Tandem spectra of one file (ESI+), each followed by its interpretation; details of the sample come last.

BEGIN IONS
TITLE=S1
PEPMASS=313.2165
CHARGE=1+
313.2173 100 C21H29O2+ (precursor)
253.1954 63 C19H25+ loss of C2H4O2
271.2060 49 C19H27O+ loss of C2H2O
197.1327 42 C15H17+ loss of C6H12O2
95.0856 40 C7H11+
183.1170 40 C14H15+ loss of C7H14O2
109.1013 39 C8H13+
281.1906 35 C20H25O+ loss of CH4O
81.0701 33 C6H9+
121.1013 29
END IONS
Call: Ion formula C21H29O2+; adduct and structure open. Elutes at 9.8 min.

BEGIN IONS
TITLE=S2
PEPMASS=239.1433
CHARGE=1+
239.1438 100 C17H19O+ (precursor)
197.0963 69 C14H13O+ loss of C3H6
221.1333 59 C17H17+ loss of H2O
109.1013 30 C8H13+ loss of C9H6O
95.0856 25 C7H11+ loss of C10H8O
177.1641 19
107.0856 18 C8H11+ loss of C9H8O
179.0858 18 C14H11+ loss of C3H8O
221.1544 18
221.1900 18
END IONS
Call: Ion formula C17H19O+; adduct and structure open. Elutes at 9.8 min.

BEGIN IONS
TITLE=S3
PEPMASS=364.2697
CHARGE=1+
127.0755 100 C7H11O2+
283.1907 72 C16H27O4+ loss of C2H11NO2
153.1275 62 C10H17O+
113.0598 58 C6H9O2+
171.1381 52 C10H19O2+ loss of C8H19NO4
265.1801 37 C16H25O3+ loss of C2H13NO3
135.1169 37 C10H15+
95.0492 21 C6H7O+
145.0860 20
85.0649 19 C5H9O+
END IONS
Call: Ion C18H38NO6+, likely [M+NH4]+ of C18H34O6; structure open. Elutes at 9.9 min.

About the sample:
Source given for the study: environmental samples
Instrument: Q Exactive
Study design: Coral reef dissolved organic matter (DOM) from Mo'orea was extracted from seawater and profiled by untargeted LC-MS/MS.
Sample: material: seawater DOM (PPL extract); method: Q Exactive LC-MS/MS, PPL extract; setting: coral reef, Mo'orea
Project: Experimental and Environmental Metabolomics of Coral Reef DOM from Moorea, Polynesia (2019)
